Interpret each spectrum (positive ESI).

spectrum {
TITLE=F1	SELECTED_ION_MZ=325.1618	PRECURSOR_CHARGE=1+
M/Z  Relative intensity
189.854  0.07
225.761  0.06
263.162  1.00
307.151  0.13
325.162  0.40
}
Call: The ion is C15H26NaO6+. (p = 0.96). Retention time: 176 s.
Peak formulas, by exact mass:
- m/z 263.162 C14H24NaO3+ (loss of CH2O3)
- m/z 307.151 C15H24NaO5+ (loss of H2O)
- m/z 325.162 C15H26NaO6+ precursor

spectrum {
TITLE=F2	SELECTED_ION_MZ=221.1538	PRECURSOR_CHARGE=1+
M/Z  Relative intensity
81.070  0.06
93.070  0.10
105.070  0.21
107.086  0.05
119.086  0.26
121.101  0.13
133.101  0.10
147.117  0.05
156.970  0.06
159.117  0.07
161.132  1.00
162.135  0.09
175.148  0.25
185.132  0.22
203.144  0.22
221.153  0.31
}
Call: C14H21O2+; most likely C14H20O2 as [M+H]+. No structure assigned. (p = 0.83). Retention time: 176 s.
Peak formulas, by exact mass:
- m/z 81.070 C6H9+ (loss of C8H12O2)
- m/z 93.070 C7H9+ (loss of C7H12O2)
- m/z 105.070 C8H9+ (loss of C6H12O2)
- m/z 107.086 C8H11+ (loss of C6H10O2)
- m/z 119.086 C9H11+ (loss of C5H10O2)
- m/z 121.101 C9H13+ (loss of C5H8O2)
- m/z 133.101 C10H13+ (loss of C4H8O2)
- m/z 147.117 C11H15+ (loss of C3H6O2)
- m/z 159.117 C12H15+ (loss of C2H6O2)
- m/z 161.132 C12H17+ (loss of C2H4O2)
- m/z 175.148 C13H19+ (loss of CH2O2)
- m/z 185.132 C14H17+ (loss of 2 H2O)
- m/z 203.144 C14H19O+ (loss of H2O)
- m/z 221.153 C14H21O2+ precursor

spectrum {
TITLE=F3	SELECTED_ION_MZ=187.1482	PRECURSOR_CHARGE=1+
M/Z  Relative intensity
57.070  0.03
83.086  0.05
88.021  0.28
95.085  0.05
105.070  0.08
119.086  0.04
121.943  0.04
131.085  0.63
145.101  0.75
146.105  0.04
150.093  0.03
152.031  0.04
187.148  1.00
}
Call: The ion is C14H19+. (p = 1.00). Retention time: 177 s.
Peak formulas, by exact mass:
- m/z 57.070 C4H9+ (loss of C10H10)
- m/z 83.086 C6H11+ (loss of C8H8)
- m/z 95.085 C7H11+ (loss of C7H8)
- m/z 105.070 C8H9+ (loss of C6H10)
- m/z 119.086 C9H11+ (loss of C5H8)
- m/z 131.085 C10H11+ (loss of C4H8)
- m/z 145.101 C11H13+ (loss of C3H6)
- m/z 187.148 C14H19+ precursor

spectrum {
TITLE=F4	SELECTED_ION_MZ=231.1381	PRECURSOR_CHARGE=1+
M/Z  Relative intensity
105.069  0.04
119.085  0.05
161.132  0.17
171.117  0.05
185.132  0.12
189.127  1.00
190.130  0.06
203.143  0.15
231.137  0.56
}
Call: The ion is C15H19O2+. (p = 1.00). Retention time: 178 s.
Peak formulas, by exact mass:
- m/z 105.069 C8H9+ (loss of C7H10O2)
- m/z 119.085 C9H11+ (loss of C6H8O2)
- m/z 161.132 C12H17+ (loss of C3H2O2)
- m/z 171.117 C13H15+ (loss of C2H4O2)
- m/z 185.132 C14H17+ (loss of CH2O2)
- m/z 189.127 C13H17O+ (loss of C2H2O)
- m/z 203.143 C14H19O+ (loss of CO)
- m/z 231.137 C15H19O2+ precursor

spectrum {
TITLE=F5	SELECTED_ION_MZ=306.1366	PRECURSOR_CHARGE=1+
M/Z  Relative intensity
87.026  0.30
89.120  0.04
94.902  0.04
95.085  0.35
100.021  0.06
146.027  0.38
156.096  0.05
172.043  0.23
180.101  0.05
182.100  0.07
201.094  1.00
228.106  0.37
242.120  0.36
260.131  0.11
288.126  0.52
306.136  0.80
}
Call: C13H24NO5S+; most likely C13H23NO5S as [M+H]+. No structure assigned. Likely class: Carboxylic acids and derivatives. (p = 0.99). Retention time: 187 s.
Peak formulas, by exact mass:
- m/z 87.026 C4H7S+
- m/z 95.085 C7H11+
- m/z 100.021 C4H6NS+
- m/z 146.027 C5H8NO2S+ (loss of C8H16O3)
- m/z 172.043 C7H10NO2S+ (loss of C6H14O3)
- m/z 180.101 C10H14NO2+ (loss of C3H10O3S)
- m/z 182.100 C10H16NS+ (loss of C3H8O5)
- m/z 201.094 C10H17O2S+ (loss of C3H7NO3)
- m/z 228.106 C11H18NO2S+ (loss of C2H6O3)
- m/z 242.120 C12H20NO2S+ (loss of CH2O2 + H2O)
- m/z 260.131 C12H22NO3S+ (loss of CH2O2)
- m/z 288.126 C13H22NO4S+ (loss of H2O)
- m/z 306.136 C13H24NO5S+ precursor

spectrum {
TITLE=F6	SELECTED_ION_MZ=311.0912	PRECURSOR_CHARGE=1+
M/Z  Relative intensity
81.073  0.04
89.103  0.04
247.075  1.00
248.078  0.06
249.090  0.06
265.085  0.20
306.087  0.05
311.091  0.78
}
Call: The ion is C18H15O5+. (p = 1.00). Retention time: 190 s.
Peak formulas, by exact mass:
- m/z 247.075 C17H11O2+ (loss of CH2O2 + H2O)
- m/z 249.090 C17H13O2+ (loss of CH2O3)
- m/z 265.085 C17H13O3+ (loss of CH2O2)
- m/z 311.091 C18H15O5+ precursor

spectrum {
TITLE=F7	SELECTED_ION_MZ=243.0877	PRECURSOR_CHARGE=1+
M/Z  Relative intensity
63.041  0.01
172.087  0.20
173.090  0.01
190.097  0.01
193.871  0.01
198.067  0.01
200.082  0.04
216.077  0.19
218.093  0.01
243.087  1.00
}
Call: [M+H]+, C12H10N4O2, Cc1cc2nc3nc(O)nc(O)c3nc2cc1C, lumichrome [level 2]. Class: Organoheterocyclic compounds > Pteridines and derivatives. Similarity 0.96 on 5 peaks. Retention time: 192 s.
Peak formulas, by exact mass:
- m/z 172.087 C10H10N3+ (loss of C2HNO2)
- m/z 198.067 C11H8N3O+ (loss of CH3NO)
- m/z 200.082 C11H10N3O+ (loss of HNCO)
- m/z 216.077 C11H10N3O2+ (loss of HCN)
- m/z 243.087 C12H11N4O2+ precursor

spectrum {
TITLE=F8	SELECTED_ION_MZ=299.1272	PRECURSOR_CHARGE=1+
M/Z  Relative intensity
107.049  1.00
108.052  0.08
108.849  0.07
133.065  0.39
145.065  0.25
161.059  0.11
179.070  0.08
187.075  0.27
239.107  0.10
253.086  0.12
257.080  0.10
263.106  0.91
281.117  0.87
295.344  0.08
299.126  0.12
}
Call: C18H18O4, seen as [M+H]+. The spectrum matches Enterolactone, O=C1OCC(Cc2cccc(O)c2)C1Cc1cccc(O)c1 (MSI level 2). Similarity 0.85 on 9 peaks. Retention time: 195 s.
Peak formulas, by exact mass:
- m/z 107.049 C7H7O+ from *Cc1cccc(O)c1
- m/z 133.065 C9H9O+ (loss of C9H10O3)
- m/z 145.065 C10H9O+ (loss of C8H10O3)
- m/z 161.059 C10H9O2+ (loss of C8H10O2)
- m/z 179.070 C10H11O3+ (loss of C8H8O)
- m/z 187.075 C12H11O2+ (loss of C6H8O2)
- m/z 239.107 C16H15O2+ (loss of C2H4O2)
- m/z 263.106 C18H15O2+ (loss of 2 H2O)
- m/z 281.117 C18H17O3+ (loss of H2O)
- m/z 299.126 C18H19O4+ precursor

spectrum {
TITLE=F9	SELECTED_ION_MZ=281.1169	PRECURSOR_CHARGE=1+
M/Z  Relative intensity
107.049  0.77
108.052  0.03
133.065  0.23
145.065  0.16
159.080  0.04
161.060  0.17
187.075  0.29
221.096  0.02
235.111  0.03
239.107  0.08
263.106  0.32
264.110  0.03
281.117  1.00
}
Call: The ion is C18H17O3+. (p = 1.00). Retention time: 196 s.
Peak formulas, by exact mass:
- m/z 107.049 C7H7O+ (loss of C11H10O2)
- m/z 133.065 C9H9O+ (loss of C9H8O2)
- m/z 145.065 C10H9O+ (loss of C8H8O2)
- m/z 159.080 C11H11O+ (loss of C7H6O2)
- m/z 161.060 C10H9O2+ (loss of C8H8O)
- m/z 187.075 C12H11O2+ (loss of C6H6O)
- m/z 235.111 C17H15O+ (loss of CH2O2)
- m/z 239.107 C16H15O2+ (loss of C2H2O)
- m/z 263.106 C18H15O2+ (loss of H2O)
- m/z 281.117 C18H17O3+ precursor

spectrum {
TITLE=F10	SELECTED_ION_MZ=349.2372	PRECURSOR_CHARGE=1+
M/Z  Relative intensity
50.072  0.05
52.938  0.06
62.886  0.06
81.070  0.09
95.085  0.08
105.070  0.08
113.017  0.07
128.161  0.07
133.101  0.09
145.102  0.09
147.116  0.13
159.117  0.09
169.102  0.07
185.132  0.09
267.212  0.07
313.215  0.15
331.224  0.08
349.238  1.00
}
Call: The ion is C21H33O4+. (p = 0.99). Retention time: 198 s.
Ranked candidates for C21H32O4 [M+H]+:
- Alfadolone, CC12CC(=O)C3C(CCC4CC(O)CCC43C)C1CCC2C(=O)CO, p=23%
- CC(=O)C1(O)CCC2C3CCC4CC(O)CCC4(C)C3C(=O)CC21C, p=15%
- 5beta-dihydrocorticosterone, CC12CC(O)C3C(CCC4CC(=O)CCC43C)C1CCC2C(=O)CO, p=8%
- CC(=O)C1(O)CCC2C3CCC4CC(=O)CCC4(C)C3C(O)CC21C, p=7%
- CC(=O)C1(O)CCC2C3CC(O)C4CC(=O)CCC4(C)C3CCC21C, p=3%
- not listed, p=44%
Peak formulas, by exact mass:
- m/z 81.070 C6H9+
- m/z 95.085 C7H11+
- m/z 105.070 C8H9+
- m/z 133.101 C10H13+
- m/z 145.102 C11H13+
- m/z 147.116 C11H15+
- m/z 159.117 C12H15+ (loss of C9H18O4)
- m/z 169.102 C13H13+ (loss of C8H20O4)
- m/z 185.132 C14H17+ (loss of C7H16O4)
- m/z 313.215 C21H29O2+ (loss of 2 H2O)
- m/z 349.238 C21H33O4+ precursor

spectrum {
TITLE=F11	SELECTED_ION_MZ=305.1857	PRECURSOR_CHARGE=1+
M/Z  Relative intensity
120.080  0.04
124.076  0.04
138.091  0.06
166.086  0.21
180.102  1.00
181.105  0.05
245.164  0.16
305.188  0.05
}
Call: The ion is C17H25N2O3+. (p = 0.98). Retention time: 201 s.
Peak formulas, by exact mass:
- m/z 124.076 C7H10NO+ (loss of C10H15NO2)
- m/z 138.091 C8H12NO+ (loss of C9H13NO2)
- m/z 166.086 C9H12NO2+ (loss of C8H13NO)
- m/z 180.102 C10H14NO2+ (loss of C7H11NO)
- m/z 245.164 C15H21N2O+ (loss of C2H4O2)
- m/z 305.188 C17H25N2O3+ precursor

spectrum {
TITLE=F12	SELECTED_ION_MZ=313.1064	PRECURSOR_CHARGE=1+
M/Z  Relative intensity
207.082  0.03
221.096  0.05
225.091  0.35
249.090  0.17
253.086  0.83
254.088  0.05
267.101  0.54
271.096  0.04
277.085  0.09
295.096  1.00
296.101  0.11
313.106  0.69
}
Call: C18H17O5+; most likely C18H16O5 as [M+H]+. No structure assigned. (p = 0.90). Retention time: 202 s.
Peak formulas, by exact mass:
- m/z 221.096 C16H13O+ (loss of C2H4O4)
- m/z 225.091 C15H13O2+ (loss of C3H4O3)
- m/z 249.090 C17H13O2+ (loss of CH2O2 + H2O)
- m/z 253.086 C16H13O3+ (loss of C2H4O2)
- m/z 267.101 C17H15O3+ (loss of CH2O2)
- m/z 277.085 C18H13O3+ (loss of 2 H2O)
- m/z 295.096 C18H15O4+ (loss of H2O)
- m/z 313.106 C18H17O5+ precursor

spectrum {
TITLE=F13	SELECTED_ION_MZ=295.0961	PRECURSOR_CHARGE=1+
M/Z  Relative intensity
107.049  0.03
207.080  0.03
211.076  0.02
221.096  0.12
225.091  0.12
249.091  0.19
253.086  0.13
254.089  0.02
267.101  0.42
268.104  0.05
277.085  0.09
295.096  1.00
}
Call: The ion is C18H15O4+. (p = 1.00). Retention time: 202 s.
Peak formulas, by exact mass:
- m/z 107.049 C7H7O+ (loss of C11H8O3)
- m/z 207.080 C15H11O+ (loss of C3H4O3)
- m/z 211.076 C14H11O2+ (loss of C4H4O2)
- m/z 221.096 C16H13O+ (loss of C2H2O3)
- m/z 225.091 C15H13O2+ (loss of C3H2O2)
- m/z 249.091 C17H13O2+ (loss of CH2O2)
- m/z 253.086 C16H13O3+ (loss of C2H2O)
- m/z 267.101 C17H15O3+ (loss of CO)
- m/z 277.085 C18H13O3+ (loss of H2O)
- m/z 295.096 C18H15O4+ precursor

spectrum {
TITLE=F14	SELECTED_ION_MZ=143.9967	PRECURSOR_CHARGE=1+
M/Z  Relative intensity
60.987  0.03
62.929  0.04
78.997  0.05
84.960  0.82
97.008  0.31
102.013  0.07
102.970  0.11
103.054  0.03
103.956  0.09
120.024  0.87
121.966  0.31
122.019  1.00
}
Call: No confident match or formula. Retention time: 203 s.

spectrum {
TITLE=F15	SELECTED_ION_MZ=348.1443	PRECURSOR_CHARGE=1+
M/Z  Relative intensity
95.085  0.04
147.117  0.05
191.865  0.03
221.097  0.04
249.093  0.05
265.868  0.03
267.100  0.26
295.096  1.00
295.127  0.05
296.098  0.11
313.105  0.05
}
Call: C18H22NO6+; most likely C18H18O6 as [M+NH4]+. No structure assigned. (p = 0.97). Retention time: 203 s.
Peak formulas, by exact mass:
- m/z 147.117 C11H15+
- m/z 295.096 C18H15O4+ (loss of 2 H2O + NH3)

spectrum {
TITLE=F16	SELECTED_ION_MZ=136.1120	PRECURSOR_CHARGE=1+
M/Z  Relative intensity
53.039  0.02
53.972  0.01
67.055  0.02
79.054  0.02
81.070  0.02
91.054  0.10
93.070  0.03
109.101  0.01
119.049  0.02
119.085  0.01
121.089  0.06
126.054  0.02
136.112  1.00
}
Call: The ion is C9H14N+. (p = 1.00). Retention time: 207 s.
Peak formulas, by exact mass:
- m/z 53.039 C4H5+ (loss of C5H9N)
- m/z 67.055 C5H7+ (loss of C4H7N)
- m/z 79.054 C6H7+ (loss of C3H7N)
- m/z 81.070 C6H9+ (loss of C3H5N)
- m/z 91.054 C7H7+ (loss of C2H7N)
- m/z 93.070 C7H9+ (loss of C2H5N)
- m/z 109.101 C8H13+ (loss of HCN)
- m/z 119.085 C9H11+ (loss of NH3)
- m/z 121.089 C8H11N+•
- m/z 136.112 C9H14N+ precursor

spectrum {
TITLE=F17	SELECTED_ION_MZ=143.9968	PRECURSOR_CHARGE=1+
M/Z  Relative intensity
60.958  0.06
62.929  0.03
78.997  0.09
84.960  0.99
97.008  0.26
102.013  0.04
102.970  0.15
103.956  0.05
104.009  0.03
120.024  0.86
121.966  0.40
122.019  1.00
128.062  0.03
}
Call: Unknown. Retention time: 213 s.

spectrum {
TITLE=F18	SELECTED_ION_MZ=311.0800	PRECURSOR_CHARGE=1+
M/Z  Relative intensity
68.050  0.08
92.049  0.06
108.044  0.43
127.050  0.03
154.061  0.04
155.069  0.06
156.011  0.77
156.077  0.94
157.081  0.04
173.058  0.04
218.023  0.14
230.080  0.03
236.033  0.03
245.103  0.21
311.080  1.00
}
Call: Sulfadimethoxine, C12H14N4O4S, [M+H]+, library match (level 2). SMILES COc1cc(NS(=O)(=O)c2ccc(N)cc2)nc(OC)n1 The spectrum does not separate it from Sulfadoxine (COc1ncnc(NS(=O)(=O)c2ccc(N)cc2)c1OC). Class: Benzenoids / Benzene and substituted derivatives. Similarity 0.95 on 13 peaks. Retention time: 216 s.
Peak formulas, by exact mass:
- m/z 92.049 C6H6N+
- m/z 108.044 C6H6NO+
- m/z 127.050 C5H7N2O2+ (loss of C7H8N2O2S)
- m/z 154.061 C6H8N3O2+ (loss of C6H7NO2S)
- m/z 156.011 C6H6NO2S+ (loss of C6H9N3O2)
- m/z 156.077 C6H10N3O2+ (loss of C6H5NO2S)
- m/z 218.023 C6H8N3O4S+ (loss of C6H7N)
- m/z 245.103 C12H13N4O2+ (loss of H2O2S)
- m/z 311.080 C12H15N4O4S+ precursor

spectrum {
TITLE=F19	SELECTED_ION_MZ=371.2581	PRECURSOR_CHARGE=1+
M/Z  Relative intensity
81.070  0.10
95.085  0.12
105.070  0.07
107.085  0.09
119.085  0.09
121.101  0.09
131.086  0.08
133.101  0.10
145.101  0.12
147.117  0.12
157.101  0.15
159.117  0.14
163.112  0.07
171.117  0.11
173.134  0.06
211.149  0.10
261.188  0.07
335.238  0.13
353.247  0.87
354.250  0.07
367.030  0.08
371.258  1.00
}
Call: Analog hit: ChenoDeoxyCholic acid | CC(CCC(=O)O)C1CCC2C3C(O)CC4CC(O)CCC4(C)C3CCC12C | [M+H-H2O]+ | delta -4.0313 | -H4. Ion formula C24H35O3+. The formula is firmer than the structure. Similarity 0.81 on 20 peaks. Retention time: 217 s.
Peak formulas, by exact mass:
- m/z 81.070 C6H9+
- m/z 95.085 C7H11+
- m/z 105.070 C8H9+
- m/z 107.085 C8H11+
- m/z 119.085 C9H11+
- m/z 121.101 C9H13+
- m/z 131.086 C10H11+
- m/z 133.101 C10H13+
- m/z 145.101 C11H13+
- m/z 147.117 C11H15+
- m/z 157.101 C12H13+
- m/z 159.117 C12H15+
- m/z 163.112 C11H15O+
- m/z 171.117 C13H15+
- m/z 335.238 C24H31O+ (loss of 2 H2O)
- m/z 353.247 C24H33O2+ (loss of H2O)
- m/z 371.258 C24H35O3+ precursor

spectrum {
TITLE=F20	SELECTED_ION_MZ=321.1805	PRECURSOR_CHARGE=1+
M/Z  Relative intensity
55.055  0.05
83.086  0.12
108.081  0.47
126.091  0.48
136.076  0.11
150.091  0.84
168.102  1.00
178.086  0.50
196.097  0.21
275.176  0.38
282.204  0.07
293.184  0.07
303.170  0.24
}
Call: C17H25N2O4+; most likely C17H24N2O4 as [M+H]+. No structure assigned. (p = 0.91). Retention time: 220 s.
Peak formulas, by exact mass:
- m/z 55.055 C4H7+
- m/z 83.086 C6H11+
- m/z 108.081 C7H10N+
- m/z 126.091 C7H12NO+ (loss of C10H13NO3)
- m/z 136.076 C8H10NO+ (loss of C9H15NO3)
- m/z 150.091 C9H12NO+ (loss of C8H13NO3)
- m/z 168.102 C9H14NO2+ (loss of C8H11NO2)
- m/z 178.086 C10H12NO2+ (loss of C7H13NO2)
- m/z 196.097 C10H14NO3+ (loss of C7H11NO)
- m/z 275.176 C16H23N2O2+ (loss of CH2O2)
- m/z 303.170 C17H23N2O3+ (loss of H2O)

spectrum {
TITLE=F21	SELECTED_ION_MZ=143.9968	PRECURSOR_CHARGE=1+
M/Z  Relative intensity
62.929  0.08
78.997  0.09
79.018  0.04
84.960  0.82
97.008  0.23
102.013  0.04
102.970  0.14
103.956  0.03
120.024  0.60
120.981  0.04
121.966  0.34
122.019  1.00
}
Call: No annotation. Retention time: 224 s.

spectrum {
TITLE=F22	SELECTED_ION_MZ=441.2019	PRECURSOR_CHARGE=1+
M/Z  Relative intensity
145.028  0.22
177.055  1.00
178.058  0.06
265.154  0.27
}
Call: Diferuloyl putrescine, COc1cc(C=CC(=O)NCCCCNC(=O)C=Cc2ccc(O)c(OC)c2)ccc1O; C24H28N2O6, [M+H]+. No standard was run. Likely class: Cinnamic acids and derivatives. (p = 0.94). Retention time: 226 s.
Ranked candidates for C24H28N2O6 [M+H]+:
- Diferuloyl putrescine, COc1cc(C=CC(=O)NCCCCNC(=O)C=Cc2ccc(O)c(OC)c2)ccc1O, p=94%
- not listed, p=6%
Peak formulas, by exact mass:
- m/z 145.028 C9H5O2+
- m/z 177.055 C10H9O3+ feruloyl acylium
- m/z 265.154 C14H21N2O3+ from *NCCCCNC(=O)C=Cc1ccc(O)c(OC)c1

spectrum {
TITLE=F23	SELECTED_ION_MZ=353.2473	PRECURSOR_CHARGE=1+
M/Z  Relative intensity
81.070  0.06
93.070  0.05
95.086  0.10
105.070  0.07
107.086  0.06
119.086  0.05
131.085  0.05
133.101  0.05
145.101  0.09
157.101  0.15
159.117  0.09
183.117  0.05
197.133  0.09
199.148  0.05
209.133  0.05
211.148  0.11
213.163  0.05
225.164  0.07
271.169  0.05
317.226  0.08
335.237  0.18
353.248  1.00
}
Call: The ion is C24H33O2+. Likely class: Steroids and steroid derivatives. (p = 0.99). Retention time: 235 s.
Peak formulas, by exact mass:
- m/z 81.070 C6H9+
- m/z 93.070 C7H9+
- m/z 95.086 C7H11+
- m/z 105.070 C8H9+
- m/z 107.086 C8H11+
- m/z 119.086 C9H11+
- m/z 131.085 C10H11+
- m/z 133.101 C10H13+
- m/z 145.101 C11H13+
- m/z 157.101 C12H13+ (loss of C12H20O2)
- m/z 159.117 C12H15+ (loss of C12H18O2)
- m/z 183.117 C14H15+ (loss of C10H18O2)
- m/z 197.133 C15H17+ (loss of C9H16O2)
- m/z 199.148 C15H19+ (loss of C9H14O2)
- m/z 209.133 C16H17+ (loss of C8H16O2)
- m/z 211.148 C16H19+ (loss of C8H14O2)
- m/z 213.163 C16H21+ (loss of C8H12O2)
- m/z 225.164 C17H21+ (loss of C7H12O2)
- m/z 271.169 C18H23O2+ (loss of C6H10)
- m/z 317.226 C24H29+ (loss of 2 H2O)
- m/z 335.237 C24H31O+ (loss of H2O)
- m/z 353.248 C24H33O2+ precursor

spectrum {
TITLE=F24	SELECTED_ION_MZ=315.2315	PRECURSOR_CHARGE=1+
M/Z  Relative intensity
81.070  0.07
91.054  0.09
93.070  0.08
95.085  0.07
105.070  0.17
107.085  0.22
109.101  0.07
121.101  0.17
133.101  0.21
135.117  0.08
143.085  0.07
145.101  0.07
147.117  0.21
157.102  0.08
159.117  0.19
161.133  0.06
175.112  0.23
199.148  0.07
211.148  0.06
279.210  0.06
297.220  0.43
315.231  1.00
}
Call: The ion is C21H31O2+. Likely class: Steroids and steroid derivatives. (p = 1.00). Retention time: 237 s.
Peak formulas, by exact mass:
- m/z 81.070 C6H9+
- m/z 91.054 C7H7+
- m/z 93.070 C7H9+
- m/z 95.085 C7H11+
- m/z 105.070 C8H9+
- m/z 107.085 C8H11+
- m/z 109.101 C8H13+
- m/z 121.101 C9H13+ (loss of C12H18O2)
- m/z 133.101 C10H13+ (loss of C11H18O2)
- m/z 135.117 C10H15+ (loss of C11H16O2)
- m/z 143.085 C11H11+ (loss of C10H20O2)
- m/z 145.101 C11H13+ (loss of C10H18O2)
- m/z 147.117 C11H15+ (loss of C10H16O2)
- m/z 157.102 C12H13+ (loss of C9H18O2)
- m/z 159.117 C12H15+ (loss of C9H16O2)
- m/z 161.133 C12H17+ (loss of C9H14O2)
- m/z 175.112 C12H15O+ (loss of C9H16O)
- m/z 199.148 C15H19+ (loss of C6H12O2)
- m/z 211.148 C16H19+ (loss of C5H12O2)
- m/z 279.210 C21H27+ (loss of 2 H2O)
- m/z 297.220 C21H29O+ (loss of H2O)
- m/z 315.231 C21H31O2+ precursor

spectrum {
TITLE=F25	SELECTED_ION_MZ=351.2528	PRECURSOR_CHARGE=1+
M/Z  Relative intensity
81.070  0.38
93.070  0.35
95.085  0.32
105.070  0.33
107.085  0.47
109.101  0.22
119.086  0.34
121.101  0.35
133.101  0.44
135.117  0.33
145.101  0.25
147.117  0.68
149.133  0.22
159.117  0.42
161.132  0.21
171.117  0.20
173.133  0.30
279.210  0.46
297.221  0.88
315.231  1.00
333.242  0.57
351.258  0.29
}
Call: C21H35O4+; most likely C21H34O4 as [M+H]+. No structure assigned. Likely class: Steroids and steroid derivatives. (p = 0.95). Retention time: 238 s.
Ranked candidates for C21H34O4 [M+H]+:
- 3alpha,20alpha,21-Trihydroxy-5beta-pregnane-11-one, CC12CC(=O)C3C(CCC4CC(O)CCC43C)C1CCC2C(O)CO, p=30%
- Pregnanetriolone, CC(O)C1(O)CCC2C3CCC4CC(O)CCC4(C)C3C(=O)CC21C, p=7%
- not listed, p=63%
Peak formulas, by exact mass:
- m/z 81.070 C6H9+
- m/z 93.070 C7H9+
- m/z 95.085 C7H11+
- m/z 105.070 C8H9+
- m/z 107.085 C8H11+
- m/z 109.101 C8H13+
- m/z 119.086 C9H11+
- m/z 121.101 C9H13+
- m/z 133.101 C10H13+
- m/z 135.117 C10H15+
- m/z 145.101 C11H13+
- m/z 147.117 C11H15+
- m/z 149.133 C11H17+
- m/z 159.117 C12H15+ (loss of C9H20O4)
- m/z 161.132 C12H17+ (loss of C9H18O4)
- m/z 171.117 C13H15+ (loss of C8H20O4)
- m/z 173.133 C13H17+ (loss of C8H18O4)
- m/z 279.210 C21H27+ (loss of H8O4)
- m/z 297.221 C21H29O+ (loss of 3 H2O)
- m/z 315.231 C21H31O2+ (loss of 2 H2O)
- m/z 333.242 C21H33O3+ (loss of H2O)

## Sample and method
Sample origin: Rattus norvegicus
Acquired on: Q Exactive
Study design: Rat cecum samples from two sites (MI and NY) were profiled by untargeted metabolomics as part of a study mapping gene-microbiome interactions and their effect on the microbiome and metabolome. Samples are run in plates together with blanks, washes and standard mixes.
Extract: 50% MeOH
Material: cecum
Method: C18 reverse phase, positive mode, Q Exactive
Setting: site MI
Study: CMI - SEED - Cecum Metabolomics
Keywords: rat, cecum, SEED, CMI
